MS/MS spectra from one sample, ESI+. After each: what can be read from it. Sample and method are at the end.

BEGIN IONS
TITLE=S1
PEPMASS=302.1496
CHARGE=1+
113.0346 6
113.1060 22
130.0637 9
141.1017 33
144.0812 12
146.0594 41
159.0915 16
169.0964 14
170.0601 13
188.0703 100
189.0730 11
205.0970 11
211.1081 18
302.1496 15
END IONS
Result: Best ion formula, uncertain: C16H20N3O3+. Class: Carboxylic acids and derivatives. Confidence 0.72. Observed at 2.6 min.
Annotated peaks: 113.0346 C4H5N2O2+; 113.1060 C6H13N2+; 130.0637 C9H8N+; 141.1017 C7H13N2O+; 144.0812 C10H10N+; 146.0594 C9H8NO+; 159.0915 C10H11N2+; 169.0964 C8H13N2O2+; 170.0601 C11H8NO+; 188.0703 C11H10NO2+; 205.0970 C11H13N2O2+; 211.1081 C10H15N2O3+; 302.1496 C16H20N3O3+ (precursor)
Chance of each structure for C16H19N3O3 [M+H]+: 0.37 prolyltryptophan, O=C(O)C(Cc1c[nH]c2ccccc12)NC(=O)C1CCCN1; 0.63 other

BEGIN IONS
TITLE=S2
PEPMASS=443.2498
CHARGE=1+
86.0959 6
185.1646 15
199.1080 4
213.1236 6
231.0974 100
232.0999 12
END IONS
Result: Ion C20H35N4O7+, likely [M+H]+ of C20H34N4O7; structure open. Confidence 0.97. Observed at 1.9 min.
Annotated peaks: 86.0959 C5H12N+; 185.1646 C10H21N2O+; 199.1080 C9H15N2O3+; 213.1236 C10H17N2O3+; 231.0974 C9H15N2O5+

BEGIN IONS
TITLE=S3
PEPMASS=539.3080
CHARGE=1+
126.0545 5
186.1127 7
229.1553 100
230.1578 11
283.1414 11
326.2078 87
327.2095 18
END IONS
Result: Ion C26H43N4O8+, likely [M+H]+ of C26H42N4O8; structure open. Confidence 0.98. Observed at 4.1 min.
Annotated peaks: 126.0545 C6H8NO2+; 186.1127 C9H16NO3+; 229.1553 C11H21N2O3+

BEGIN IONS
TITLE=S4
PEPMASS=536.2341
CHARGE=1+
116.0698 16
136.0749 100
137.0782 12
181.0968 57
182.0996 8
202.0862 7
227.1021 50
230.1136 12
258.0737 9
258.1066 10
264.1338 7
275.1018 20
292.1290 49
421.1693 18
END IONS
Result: Ion C24H34N5O9+, likely [M+H]+ of C24H33N5O9; structure open. Confidence 0.99. Observed at 2.2 min.
Annotated peaks: 116.0698 C5H10NO2+; 136.0749 C8H10NO+; 181.0968 C9H13N2O2+; 202.0862 C12H12NO2+; 227.1021 C10H15N2O4+; 230.1136 C9H16N3O4+; 264.1338 C13H18N3O3+; 292.1290 C14H18N3O4+; 421.1693 C19H25N4O7+
Chance of each structure for C24H33N5O9 [M+H]+: 0.23 NC(=O)CCC(NC(=O)C(N)Cc1ccc(O)cc1)C(=O)NC(CCC(=O)O)C(=O)N1CCCC1C(=O)O (in silico); 0.77 other

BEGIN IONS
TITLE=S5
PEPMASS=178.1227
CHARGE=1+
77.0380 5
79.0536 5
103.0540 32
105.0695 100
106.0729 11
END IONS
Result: The ion is C11H16NO+. Confidence 1.00. Observed at 3.9 min.
Annotated peaks: 77.0380 C6H5+; 79.0536 C6H7+; 103.0540 C8H7+; 105.0695 C8H9+

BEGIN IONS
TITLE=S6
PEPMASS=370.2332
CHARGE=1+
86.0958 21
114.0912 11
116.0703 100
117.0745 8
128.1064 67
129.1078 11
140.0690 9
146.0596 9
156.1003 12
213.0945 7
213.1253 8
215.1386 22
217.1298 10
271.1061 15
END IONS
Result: Ion C18H32N3O5+, likely [M+H]+ of C18H31N3O5; structure open. Confidence 0.91. Observed at 3.7 min.
Annotated peaks: 86.0958 C5H12N+; 114.0912 C6H12NO+; 116.0703 C5H10NO2+; 128.1064 C7H14NO+; 140.0690 C7H10NO2+; 146.0596 C9H8NO+; 156.1003 C8H14NO2+; 215.1386 C10H19N2O3+

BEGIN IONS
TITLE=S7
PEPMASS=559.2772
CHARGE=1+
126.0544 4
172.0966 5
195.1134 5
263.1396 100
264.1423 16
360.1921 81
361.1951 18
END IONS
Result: Ion C28H39N4O8+, likely [M+H]+ of C28H38N4O8; structure open. Confidence 0.99. Observed at 4.0 min.
Annotated peaks: 126.0544 C6H8NO2+; 172.0966 C8H14NO3+; 195.1134 C10H15N2O2+; 263.1396 C14H19N2O3+
Chance of each structure for C28H38N4O8 [M+H]+: 0.14 CC(C)C(NC(=O)CCC(=O)O)C(=O)N1CCCC1C(=O)N1CCCC1C(=O)NC(Cc1ccccc1)C(=O)O (in silico); 0.86 other

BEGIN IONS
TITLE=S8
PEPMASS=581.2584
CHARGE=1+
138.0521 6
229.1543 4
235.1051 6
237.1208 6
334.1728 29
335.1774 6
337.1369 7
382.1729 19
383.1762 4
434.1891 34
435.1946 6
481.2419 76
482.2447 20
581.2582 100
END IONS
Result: Ion C28H38N4NaO8+, likely [M+Na]+ of C28H38N4O8; structure open. Another ion of the same compound would help confirm this. Confidence 0.91. Observed at 4.0 min.

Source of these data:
Source given for the study: environmental samples
Mass spectrometer: maXis
Preparation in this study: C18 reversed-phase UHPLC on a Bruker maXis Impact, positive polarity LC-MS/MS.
Material: bacterial isolate
Setting: cave
Project: Cave Bacteria Metabolic Profiling
